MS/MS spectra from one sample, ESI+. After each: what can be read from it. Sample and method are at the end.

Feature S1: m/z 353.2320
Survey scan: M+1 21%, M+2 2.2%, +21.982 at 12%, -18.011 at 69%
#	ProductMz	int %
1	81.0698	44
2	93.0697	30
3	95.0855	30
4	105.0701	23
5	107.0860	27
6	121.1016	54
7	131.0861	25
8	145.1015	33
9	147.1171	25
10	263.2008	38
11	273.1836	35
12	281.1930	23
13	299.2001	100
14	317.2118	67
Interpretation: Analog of 16,16-dimethyl Prostaglandin E1 (CCCCC(C)(C)C(O)C=CC1C(O)CC(=O)C1CCCCCCC(=O)O); mass difference -30.0470, -C2H6. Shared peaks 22, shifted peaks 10. Formula C20H32O5, [M+H]+. The scaffold is a hypothesis. It comes off at 615 s. CE 32.
Peaks: 81.0698 C6H9+; 93.0697 C7H9+; 95.0855 C7H11+; 105.0701 C8H9+; 107.0860 C8H11+; 121.1016 C9H13+; 131.0861 C10H11+; 145.1015 C11H13+; 147.1171 C11H15+; 299.2001 C20H27O2+ loss of 3 H2O; 317.2118 C20H29O3+ loss of 2 H2O

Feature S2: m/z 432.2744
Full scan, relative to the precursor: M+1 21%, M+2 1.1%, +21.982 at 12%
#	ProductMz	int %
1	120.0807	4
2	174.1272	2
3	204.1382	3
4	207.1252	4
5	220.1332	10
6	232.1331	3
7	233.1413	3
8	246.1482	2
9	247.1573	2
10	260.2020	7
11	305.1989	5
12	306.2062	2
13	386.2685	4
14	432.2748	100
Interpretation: Tentative composition C25H38NO5+. It comes off at 615 s. CE 32.
Peaks: 120.0807 C8H10N+; 174.1272 C12H16N+; 204.1382 C13H18NO+; 207.1252 C12H17NO2+•; 220.1332 C13H18NO2+; 232.1331 C14H18NO2+; 233.1413 C14H19NO2+•; 246.1482 C15H20NO2+; 247.1573 C15H21NO2+•; 260.2020 C17H26NO+; 305.1989 C18H27NO3+•; 306.2062 C18H28NO3+; 386.2685 C24H36NO3+ loss of CH2O2; 432.2748 precursor

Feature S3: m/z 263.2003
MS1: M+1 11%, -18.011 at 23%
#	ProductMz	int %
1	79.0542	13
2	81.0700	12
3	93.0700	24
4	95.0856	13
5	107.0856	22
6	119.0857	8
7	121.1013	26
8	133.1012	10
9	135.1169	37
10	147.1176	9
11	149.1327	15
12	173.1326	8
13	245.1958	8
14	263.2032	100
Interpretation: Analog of FA 18:4 ethyl ester; mass difference -42.0470, -C3H6. 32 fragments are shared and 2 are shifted. That gives C17H26O2 ([M+H]+). Most simply C3H6 fewer (shorter chain), position undetermined. The scaffold is a hypothesis. Possibly an in-source product of S1. It comes off at 615 s. CE 32.
Peaks: 79.0542 C6H7+; 81.0700 C6H9+; 93.0700 C7H9+; 95.0856 C7H11+; 107.0856 C8H11+; 119.0857 C9H11+; 121.1013 C9H13+; 133.1012 C10H13+; 135.1169 C10H15+; 147.1176 C11H15+; 149.1327 C11H17+; 173.1326 C13H17+ loss of C4H10O2; 263.2032 precursor

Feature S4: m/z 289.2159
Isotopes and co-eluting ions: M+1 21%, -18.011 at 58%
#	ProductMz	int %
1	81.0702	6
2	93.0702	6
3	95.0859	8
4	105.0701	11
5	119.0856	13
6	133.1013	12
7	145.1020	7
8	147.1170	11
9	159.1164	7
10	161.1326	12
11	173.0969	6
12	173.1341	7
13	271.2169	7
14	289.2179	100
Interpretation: The ion is C19H29O2+. It comes off at 616 s. CE 32.
Peaks: 81.0702 C6H9+; 93.0702 C7H9+; 95.0859 C7H11+; 105.0701 C8H9+; 119.0856 C9H11+; 133.1013 C10H13+; 145.1020 C11H13+; 147.1170 C11H15+; 159.1164 C12H15+; 161.1326 C12H17+; 173.0969 C12H13O+; 289.2179 precursor

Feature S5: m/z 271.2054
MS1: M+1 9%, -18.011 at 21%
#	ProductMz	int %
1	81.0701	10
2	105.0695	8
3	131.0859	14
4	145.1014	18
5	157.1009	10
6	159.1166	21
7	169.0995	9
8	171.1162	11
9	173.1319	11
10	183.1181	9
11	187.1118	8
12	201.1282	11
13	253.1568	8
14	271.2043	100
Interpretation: The ion is C19H27O+. It comes off at 616 s. CE 32.
Peaks: 81.0701 C6H9+; 105.0695 C8H9+; 131.0859 C10H11+; 145.1014 C11H13+; 157.1009 C12H13+; 159.1166 C12H15+; 171.1162 C13H15+; 173.1319 C13H17+ loss of C6H10O; 187.1118 C13H15O+ loss of C6H12; 201.1282 C14H17O+ loss of C5H10; 271.2043 precursor

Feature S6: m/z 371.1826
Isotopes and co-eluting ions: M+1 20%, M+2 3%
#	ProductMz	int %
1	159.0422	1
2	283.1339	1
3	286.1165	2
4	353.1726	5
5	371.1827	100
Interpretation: The ion is C20H28NaO5+. It comes off at 617 s. CE 32.
Peaks: 159.0422 C8H8NaO2+; 283.1339 C18H19O3+ loss of C2H9NaO2; 353.1726 C20H26NaO4+ loss of H2O; 371.1827 precursor

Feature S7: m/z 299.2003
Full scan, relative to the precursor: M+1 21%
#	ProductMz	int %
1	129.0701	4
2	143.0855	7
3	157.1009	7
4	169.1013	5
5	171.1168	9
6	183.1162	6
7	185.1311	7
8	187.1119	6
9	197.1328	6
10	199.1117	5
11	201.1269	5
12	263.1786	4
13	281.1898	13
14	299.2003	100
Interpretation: The ion is C20H27O2+. It comes off at 617 s. CE 32.
Possible structures for C20H30O4 [M+H-2H2O]+ (probability): Prostaglandin J2, CCCCCC(O)C=CC1C(=O)C=CC1CC=CCCCC(=O)O: 0.12; other: 0.88
Peaks: 129.0701 C10H9+; 143.0855 C11H11+; 157.1009 C12H13+; 169.1013 C13H13+; 171.1168 C13H15+; 183.1162 C14H15+; 187.1119 C13H15O+; 197.1328 C15H17+; 199.1117 C14H15O+; 201.1269 C14H17O+ loss of C6H10O; 281.1898 C20H25O+ loss of H2O; 299.2003 precursor

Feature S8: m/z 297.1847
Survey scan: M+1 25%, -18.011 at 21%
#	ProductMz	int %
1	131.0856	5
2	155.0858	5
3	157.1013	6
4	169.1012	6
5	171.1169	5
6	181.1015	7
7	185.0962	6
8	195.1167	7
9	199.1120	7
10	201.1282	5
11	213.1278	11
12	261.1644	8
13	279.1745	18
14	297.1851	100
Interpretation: The ion is C20H25O2+. It comes off at 617 s. CE 32.
Peaks: 131.0856 C10H11+; 155.0858 C12H11+; 157.1013 C12H13+; 169.1012 C13H13+; 171.1169 C13H15+; 181.1015 C14H13+; 185.0962 C13H13O+; 195.1167 C15H15+; 199.1120 C14H15O+ loss of C6H10O; 201.1282 C14H17O+ loss of C6H8O; 213.1278 C15H17O+ loss of C5H8O; 261.1644 C20H21+ loss of 2 H2O; 279.1745 C20H23O+ loss of H2O; 297.1851 precursor

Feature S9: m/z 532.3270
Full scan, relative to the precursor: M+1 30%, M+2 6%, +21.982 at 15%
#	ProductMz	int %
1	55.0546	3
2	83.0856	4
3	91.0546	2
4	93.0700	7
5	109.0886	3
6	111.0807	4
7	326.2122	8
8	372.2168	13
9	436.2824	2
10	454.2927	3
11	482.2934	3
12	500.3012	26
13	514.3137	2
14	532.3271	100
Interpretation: Likely formula C30H45NO7 ([M+H]+, ion C30H46NO7+). It comes off at 617 s. CE 32.
Peaks: 55.0546 C4H7+; 83.0856 C6H11+; 91.0546 C7H7+; 93.0700 C7H9+; 111.0807 C7H11O+; 326.2122 C21H28NO2+; 372.2168 C22H30NO4+; 454.2927 C25H42O7+•; 500.3012 C29H42NO6+ loss of CH4O; 532.3271 precursor

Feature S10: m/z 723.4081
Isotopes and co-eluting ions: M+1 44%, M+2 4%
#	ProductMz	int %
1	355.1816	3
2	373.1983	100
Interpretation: The ion is C40H60NaO10+. It comes off at 617 s. CE 32.
Peaks: 373.1983 C20H30NaO5+

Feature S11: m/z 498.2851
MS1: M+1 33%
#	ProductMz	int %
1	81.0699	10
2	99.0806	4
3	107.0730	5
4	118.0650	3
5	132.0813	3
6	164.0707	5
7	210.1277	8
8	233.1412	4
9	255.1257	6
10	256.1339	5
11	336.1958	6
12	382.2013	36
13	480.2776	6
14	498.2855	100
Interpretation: The ion is C29H40NO6+. It comes off at 617 s. CE 32.
Peaks: 81.0699 C6H9+; 99.0806 C6H11O+; 107.0730 C7H9N+•; 118.0650 C8H8N+; 132.0813 C9H10N+; 164.0707 C9H10NO2+; 210.1277 C15H16N+; 233.1412 C14H19NO2+•; 255.1257 C16H17NO2+•; 256.1339 C16H18NO2+; 336.1958 C22H26NO2+; 382.2013 C23H28NO4+; 498.2855 precursor

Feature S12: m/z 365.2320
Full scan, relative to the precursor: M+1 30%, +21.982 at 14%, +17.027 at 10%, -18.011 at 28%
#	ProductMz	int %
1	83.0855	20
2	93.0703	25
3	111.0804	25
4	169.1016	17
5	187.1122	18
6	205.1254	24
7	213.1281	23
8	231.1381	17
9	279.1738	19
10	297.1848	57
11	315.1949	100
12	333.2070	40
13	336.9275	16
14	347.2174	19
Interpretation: The ion is C21H33O5+. It comes off at 617 s. CE 32.
Peaks: 83.0855 C6H11+; 93.0703 C7H9+; 111.0804 C7H11O+; 169.1016 C13H13+; 187.1122 C13H15O+; 231.1381 C15H19O2+; 279.1738 C20H23O+ loss of CH10O4; 297.1848 C20H25O2+ loss of CH8O3; 315.1949 C20H27O3+ loss of CH6O2; 333.2070 C20H29O4+ loss of CH4O

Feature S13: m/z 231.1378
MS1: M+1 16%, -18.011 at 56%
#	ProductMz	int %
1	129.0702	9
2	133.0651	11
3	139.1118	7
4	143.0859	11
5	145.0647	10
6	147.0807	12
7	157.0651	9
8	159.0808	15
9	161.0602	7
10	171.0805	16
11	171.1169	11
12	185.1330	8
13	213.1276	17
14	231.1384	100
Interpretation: The ion is C15H19O2+. It comes off at 618 s. CE 32.
Peaks: 129.0702 C10H9+; 133.0651 C9H9O+ loss of C6H10O; 139.1118 C9H15O+ loss of C6H4O; 143.0859 C11H11+ loss of C4H8O2; 145.0647 C10H9O+ loss of C5H10O; 147.0807 C10H11O+ loss of C5H8O; 157.0651 C11H9O+ loss of C4H10O; 159.0808 C11H11O+ loss of C4H8O; 161.0602 C10H9O2+ loss of C5H10; 171.0805 C12H11O+ loss of C3H8O; 171.1169 C13H15+ loss of C2H4O2; 185.1330 C14H17+ loss of CH2O2; 213.1276 C15H17O+ loss of H2O; 231.1384 precursor

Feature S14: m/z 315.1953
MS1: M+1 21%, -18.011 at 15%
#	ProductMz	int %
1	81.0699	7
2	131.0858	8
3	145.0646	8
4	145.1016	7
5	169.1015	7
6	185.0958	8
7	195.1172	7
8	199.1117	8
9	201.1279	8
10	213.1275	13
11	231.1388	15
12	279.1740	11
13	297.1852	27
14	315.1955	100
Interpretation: The ion is C20H27O3+. It comes off at 618 s. CE 32.
Peaks: 81.0699 C6H9+; 131.0858 C10H11+; 145.0646 C10H9O+; 145.1016 C11H13+; 169.1015 C13H13+; 185.0958 C13H13O+; 195.1172 C15H15+; 199.1117 C14H15O+; 201.1279 C14H17O+; 213.1275 C15H17O+; 231.1388 C15H19O2+ loss of C5H8O; 279.1740 C20H23O+ loss of 2 H2O; 297.1852 C20H25O2+ loss of H2O; 315.1955 precursor

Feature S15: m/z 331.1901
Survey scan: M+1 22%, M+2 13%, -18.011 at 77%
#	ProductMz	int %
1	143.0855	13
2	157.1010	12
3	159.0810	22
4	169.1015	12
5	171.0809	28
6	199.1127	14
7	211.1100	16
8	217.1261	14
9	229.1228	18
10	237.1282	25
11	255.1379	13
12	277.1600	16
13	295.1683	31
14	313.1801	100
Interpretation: The ion is C20H27O4+. It comes off at 618 s. CE 32.
Peaks: 143.0855 C11H11+; 157.1010 C12H13+; 159.0810 C11H11O+; 169.1015 C13H13+; 171.0809 C12H11O+; 199.1127 C14H15O+; 229.1228 C15H17O2+; 237.1282 C17H17O+ loss of C3H10O3; 255.1379 C17H19O2+ loss of C3H8O2; 277.1600 C20H21O+ loss of 3 H2O; 313.1801 C20H25O3+ loss of H2O

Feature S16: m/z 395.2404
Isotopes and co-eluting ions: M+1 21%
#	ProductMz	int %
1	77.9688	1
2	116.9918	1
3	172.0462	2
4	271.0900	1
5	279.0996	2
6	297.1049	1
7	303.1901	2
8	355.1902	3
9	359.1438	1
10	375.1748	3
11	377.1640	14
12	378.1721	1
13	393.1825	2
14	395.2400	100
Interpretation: Unknown. It comes off at 618 s. CE 32.

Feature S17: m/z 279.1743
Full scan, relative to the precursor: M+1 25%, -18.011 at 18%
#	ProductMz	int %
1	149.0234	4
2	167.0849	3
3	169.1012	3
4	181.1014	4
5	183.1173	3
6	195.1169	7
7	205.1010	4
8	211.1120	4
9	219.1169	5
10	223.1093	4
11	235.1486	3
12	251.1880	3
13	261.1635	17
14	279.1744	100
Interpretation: The ion is C20H23O+. It comes off at 619 s. CE 32.
Peaks: 167.0849 C13H11+; 169.1012 C13H13+; 181.1014 C14H13+ loss of C6H10O; 183.1173 C14H15+ loss of C6H8O; 195.1169 C15H15+ loss of C5H8O; 205.1010 C16H13+ loss of C4H10O; 211.1120 C15H15O+ loss of C5H8; 219.1169 C17H15+ loss of C3H8O; 235.1486 C18H19+ loss of C2H4O; 261.1635 C20H21+ loss of H2O; 279.1744 precursor

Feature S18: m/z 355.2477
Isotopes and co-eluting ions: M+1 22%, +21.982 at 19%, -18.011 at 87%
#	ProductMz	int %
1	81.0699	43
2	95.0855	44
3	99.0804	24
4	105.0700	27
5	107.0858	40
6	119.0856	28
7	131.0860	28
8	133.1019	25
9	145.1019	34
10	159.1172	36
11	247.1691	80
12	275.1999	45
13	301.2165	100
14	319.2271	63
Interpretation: The ion is C20H35O5+. It comes off at 620 s. CE 32.
Possible structures for C20H34O5 [M+H]+ (probability): CC1CCC2(CO)C(C(=O)O)=CCCC2C1(C)CCC(CO)CCO: 0.06; dinoprost, CCCCCC(O)C=CC1C(O)CC(O)C1CC=CCCCC(=O)O: 0.05; other: 0.89
Peaks: 81.0699 C6H9+; 95.0855 C7H11+; 99.0804 C6H11O+; 105.0700 C8H9+; 107.0858 C8H11+; 119.0856 C9H11+; 131.0860 C10H11+; 133.1019 C10H13+; 145.1019 C11H13+; 159.1172 C12H15+; 275.1999 C18H27O2+ loss of C2H8O3; 301.2165 C20H29O2+ loss of 3 H2O; 319.2271 C20H31O3+ loss of 2 H2O

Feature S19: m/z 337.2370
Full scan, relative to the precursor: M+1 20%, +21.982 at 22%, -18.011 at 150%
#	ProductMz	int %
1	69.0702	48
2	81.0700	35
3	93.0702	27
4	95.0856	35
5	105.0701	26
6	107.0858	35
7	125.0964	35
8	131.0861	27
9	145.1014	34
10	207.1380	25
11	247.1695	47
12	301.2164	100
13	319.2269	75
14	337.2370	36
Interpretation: The ion is C20H33O4+. It comes off at 620 s. CE 32.
Peaks: 69.0702 C5H9+; 81.0700 C6H9+; 93.0702 C7H9+; 95.0856 C7H11+; 105.0701 C8H9+; 107.0858 C8H11+; 125.0964 C8H13O+; 131.0861 C10H11+; 145.1014 C11H13+; 207.1380 C13H19O2+; 247.1695 C16H23O2+ loss of C4H10O2; 301.2164 C20H29O2+ loss of 2 H2O; 319.2269 C20H31O3+ loss of H2O; 337.2370 precursor

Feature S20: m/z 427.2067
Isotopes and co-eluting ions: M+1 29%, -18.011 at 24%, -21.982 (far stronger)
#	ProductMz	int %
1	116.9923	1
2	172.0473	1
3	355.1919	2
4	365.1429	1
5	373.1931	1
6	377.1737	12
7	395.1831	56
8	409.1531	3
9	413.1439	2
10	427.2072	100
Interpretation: No annotation. It comes off at 621 s. CE 32.

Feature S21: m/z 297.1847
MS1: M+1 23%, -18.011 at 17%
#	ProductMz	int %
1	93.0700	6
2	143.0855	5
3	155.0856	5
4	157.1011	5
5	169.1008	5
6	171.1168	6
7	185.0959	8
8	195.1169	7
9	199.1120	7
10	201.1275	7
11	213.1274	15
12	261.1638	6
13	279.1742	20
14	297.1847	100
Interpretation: The ion is C20H25O2+. It comes off at 621 s. CE 32.
Peaks: 93.0700 C7H9+; 143.0855 C11H11+; 155.0856 C12H11+; 157.1011 C12H13+; 169.1008 C13H13+; 171.1168 C13H15+; 185.0959 C13H13O+; 195.1169 C15H15+; 199.1120 C14H15O+ loss of C6H10O; 201.1275 C14H17O+ loss of C6H8O; 213.1274 C15H17O+ loss of C5H8O; 261.1638 C20H21+ loss of 2 H2O; 279.1742 C20H23O+ loss of H2O; 297.1847 precursor

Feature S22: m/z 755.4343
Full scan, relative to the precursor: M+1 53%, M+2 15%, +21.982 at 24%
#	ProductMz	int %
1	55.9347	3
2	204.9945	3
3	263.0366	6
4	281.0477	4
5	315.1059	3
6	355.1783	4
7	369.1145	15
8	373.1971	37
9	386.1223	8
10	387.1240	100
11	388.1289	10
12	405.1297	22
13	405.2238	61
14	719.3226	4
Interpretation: Unassigned. It comes off at 622 s. CE 32.

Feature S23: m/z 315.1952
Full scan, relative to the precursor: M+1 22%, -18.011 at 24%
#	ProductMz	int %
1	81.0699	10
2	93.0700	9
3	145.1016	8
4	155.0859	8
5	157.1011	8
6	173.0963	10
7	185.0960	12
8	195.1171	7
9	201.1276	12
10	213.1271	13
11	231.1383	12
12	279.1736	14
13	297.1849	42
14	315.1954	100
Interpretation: The ion is C20H27O3+. It comes off at 622 s. CE 32.
Peaks: 81.0699 C6H9+; 93.0700 C7H9+; 145.1016 C11H13+; 155.0859 C12H11+; 157.1011 C12H13+; 173.0963 C12H13O+; 185.0960 C13H13O+; 195.1171 C15H15+; 201.1276 C14H17O+; 213.1271 C15H17O+; 231.1383 C15H19O2+ loss of C5H8O; 279.1736 C20H23O+ loss of 2 H2O; 297.1849 C20H25O2+ loss of H2O; 315.1954 precursor

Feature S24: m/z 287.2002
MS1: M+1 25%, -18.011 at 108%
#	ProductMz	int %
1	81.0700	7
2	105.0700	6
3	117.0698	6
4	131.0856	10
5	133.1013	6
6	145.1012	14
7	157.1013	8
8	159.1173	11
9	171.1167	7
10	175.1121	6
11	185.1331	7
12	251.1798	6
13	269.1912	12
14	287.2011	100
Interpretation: The ion is C19H27O2+. It comes off at 623 s. CE 32.
Peaks: 81.0700 C6H9+; 105.0700 C8H9+; 117.0698 C9H9+; 131.0856 C10H11+; 133.1013 C10H13+; 145.1012 C11H13+; 157.1013 C12H13+; 159.1173 C12H15+; 171.1167 C13H15+; 175.1121 C12H15O+; 185.1331 C14H17+; 251.1798 C19H23+ loss of 2 H2O; 269.1912 C19H25O+ loss of H2O; 287.2011 precursor

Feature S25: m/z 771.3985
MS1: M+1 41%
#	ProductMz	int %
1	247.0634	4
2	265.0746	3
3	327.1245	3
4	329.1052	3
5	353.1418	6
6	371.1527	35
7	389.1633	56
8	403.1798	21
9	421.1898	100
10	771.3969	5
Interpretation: Unassigned. It comes off at 623 s. CE 32.

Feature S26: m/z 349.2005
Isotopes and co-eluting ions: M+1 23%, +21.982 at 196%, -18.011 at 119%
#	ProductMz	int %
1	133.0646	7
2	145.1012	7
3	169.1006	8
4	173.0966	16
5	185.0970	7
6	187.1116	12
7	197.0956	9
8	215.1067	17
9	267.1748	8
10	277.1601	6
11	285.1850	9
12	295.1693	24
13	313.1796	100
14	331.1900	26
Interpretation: Likely formula C20H28O5 ([M+H]+, ion C20H29O5+). It comes off at 623 s. CE 32.
Peaks: 133.0646 C9H9O+; 145.1012 C11H13+; 169.1006 C13H13+; 173.0966 C12H13O+; 185.0970 C13H13O+; 187.1116 C13H15O+; 215.1067 C14H15O2+; 267.1748 C19H23O+ loss of CH6O4; 285.1850 C19H25O2+ loss of CH2O2 + H2O; 295.1693 C20H23O2+ loss of 3 H2O; 313.1796 C20H25O3+ loss of 2 H2O; 331.1900 C20H27O4+ loss of H2O

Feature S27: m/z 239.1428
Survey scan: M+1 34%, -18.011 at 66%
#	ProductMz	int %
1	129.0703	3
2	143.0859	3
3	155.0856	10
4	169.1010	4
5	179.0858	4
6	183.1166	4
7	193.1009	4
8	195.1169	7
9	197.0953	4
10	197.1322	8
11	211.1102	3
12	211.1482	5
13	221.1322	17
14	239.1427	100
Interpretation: The ion is C17H19O+. It comes off at 624 s. CE 32.
Peaks: 129.0703 C10H9+; 143.0859 C11H11+ loss of C6H8O; 155.0856 C12H11+ loss of C5H8O; 169.1010 C13H13+ loss of C4H6O; 179.0858 C14H11+ loss of C3H8O; 183.1166 C14H15+ loss of C3H4O; 193.1009 C15H13+ loss of C2H6O; 195.1169 C15H15+ loss of C2H4O; 197.0953 C14H13O+ loss of C3H6; 197.1322 C15H17+ loss of C2H2O; 211.1482 C16H19+ loss of CO; 221.1322 C17H17+ loss of H2O; 239.1427 precursor

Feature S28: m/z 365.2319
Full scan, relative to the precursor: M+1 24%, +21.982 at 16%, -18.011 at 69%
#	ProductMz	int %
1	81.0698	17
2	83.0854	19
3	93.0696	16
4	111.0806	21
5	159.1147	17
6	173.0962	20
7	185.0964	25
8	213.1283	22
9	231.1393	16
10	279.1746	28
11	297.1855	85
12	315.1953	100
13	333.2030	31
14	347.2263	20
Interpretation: The ion is C21H33O5+. It comes off at 625 s. CE 32.
Peaks: 81.0698 C6H9+; 83.0854 C6H11+; 93.0696 C7H9+; 111.0806 C7H11O+; 173.0962 C12H13O+; 185.0964 C13H13O+; 279.1746 C20H23O+ loss of CH10O4; 297.1855 C20H25O2+ loss of CH8O3; 315.1953 C20H27O3+ loss of CH6O2

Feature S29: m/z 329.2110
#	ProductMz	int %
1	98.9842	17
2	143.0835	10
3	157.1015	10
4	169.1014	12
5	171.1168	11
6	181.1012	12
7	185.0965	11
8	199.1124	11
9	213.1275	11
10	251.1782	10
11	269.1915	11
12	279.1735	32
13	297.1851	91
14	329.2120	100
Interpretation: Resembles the [M+H-2H2O]+ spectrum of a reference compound (CC(=O)OCC(=CC(=O)O)CCC1C(C=O)=CC(O)C2C(C)(C)CCCC12C, m/z 357.2060); the precursor differs by -CO. (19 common, 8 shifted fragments) Ion formula C21H29O3+. Treat the relationship as a lead only. It comes off at 625 s. CE 32.
Peaks: 157.1015 C12H13+; 169.1014 C13H13+; 171.1168 C13H15+; 181.1012 C14H13+; 185.0965 C13H13O+; 199.1124 C14H15O+; 213.1275 C15H17O+; 279.1735 C20H23O+ loss of CH6O2; 297.1851 C20H25O2+ loss of CH4O; 329.2120 precursor

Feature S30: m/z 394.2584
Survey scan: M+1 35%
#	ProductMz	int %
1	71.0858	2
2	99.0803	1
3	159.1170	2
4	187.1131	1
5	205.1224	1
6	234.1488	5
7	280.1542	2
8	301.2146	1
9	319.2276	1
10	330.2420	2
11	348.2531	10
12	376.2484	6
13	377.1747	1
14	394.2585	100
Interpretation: The ion is C22H36NO5+. It comes off at 625 s. CE 32.
Peaks: 71.0858 C5H11+; 99.0803 C6H11O+; 159.1170 C12H15+; 205.1224 C13H17O2+; 234.1488 C14H20NO2+; 280.1542 C15H22NO4+; 319.2276 C20H31O3+ loss of C2H5NO2; 330.2420 C21H32NO2+ loss of CH2O2 + H2O; 348.2531 C21H34NO3+ loss of CH2O2; 376.2484 C22H34NO4+ loss of H2O; 394.2585 precursor

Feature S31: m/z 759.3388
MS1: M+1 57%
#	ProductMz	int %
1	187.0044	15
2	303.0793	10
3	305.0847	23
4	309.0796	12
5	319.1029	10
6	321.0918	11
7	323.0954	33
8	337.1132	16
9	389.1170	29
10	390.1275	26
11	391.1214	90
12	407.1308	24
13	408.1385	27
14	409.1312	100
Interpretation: Unassigned. It comes off at 625 s. CE 32.

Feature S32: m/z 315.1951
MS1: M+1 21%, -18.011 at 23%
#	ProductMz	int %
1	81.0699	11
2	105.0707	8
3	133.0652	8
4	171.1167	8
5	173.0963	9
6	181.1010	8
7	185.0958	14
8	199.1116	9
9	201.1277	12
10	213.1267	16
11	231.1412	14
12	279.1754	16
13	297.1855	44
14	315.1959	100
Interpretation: The ion is C20H27O3+. It comes off at 626 s. CE 32.
Possible structures for C20H28O4 [M+H-H2O]+ (probability): PGB3 (LMFA03010141), CCC=CCC(O)C=CC1=C(CC=CCCCC(=O)O)C(=O)CC1: 0.15; other: 0.85
Peaks: 81.0699 C6H9+; 105.0707 C8H9+; 133.0652 C9H9O+; 171.1167 C13H15+; 173.0963 C12H13O+; 181.1010 C14H13+; 185.0958 C13H13O+; 199.1116 C14H15O+; 201.1277 C14H17O+; 213.1267 C15H17O+; 279.1754 C20H23O+ loss of 2 H2O; 297.1855 C20H25O2+ loss of H2O; 315.1959 precursor

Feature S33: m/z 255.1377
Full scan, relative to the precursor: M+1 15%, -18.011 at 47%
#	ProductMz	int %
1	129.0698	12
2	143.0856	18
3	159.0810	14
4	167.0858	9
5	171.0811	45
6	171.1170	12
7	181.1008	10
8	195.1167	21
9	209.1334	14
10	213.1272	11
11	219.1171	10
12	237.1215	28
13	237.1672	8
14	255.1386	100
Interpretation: The ion is C17H19O2+. It comes off at 626 s. CE 32.
Peaks: 129.0698 C10H9+; 143.0856 C11H11+; 159.0810 C11H11O+ loss of C6H8O; 167.0858 C13H11+ loss of C4H8O2; 171.0811 C12H11O+ loss of C5H8O; 171.1170 C13H15+ loss of C4H4O2; 181.1008 C14H13+ loss of C3H6O2; 195.1167 C15H15+ loss of C2H4O2; 209.1334 C16H17+ loss of CH2O2; 213.1272 C15H17O+ loss of C2H2O; 219.1171 C17H15+ loss of 2 H2O; 255.1386 precursor

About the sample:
Source: Homo sapiens
Acquired on: Thermo Q Exactive HF-X Orbitrap
Run details: birth outcome: Not-live birth; clinical group: low semen quality; material: seminal plasma; seminal quality: LSQ; chromatography: Reversed phase; Acquity UPLC HSS T3 C18 (100 x 2.1mm, 1.8um)
Dataset: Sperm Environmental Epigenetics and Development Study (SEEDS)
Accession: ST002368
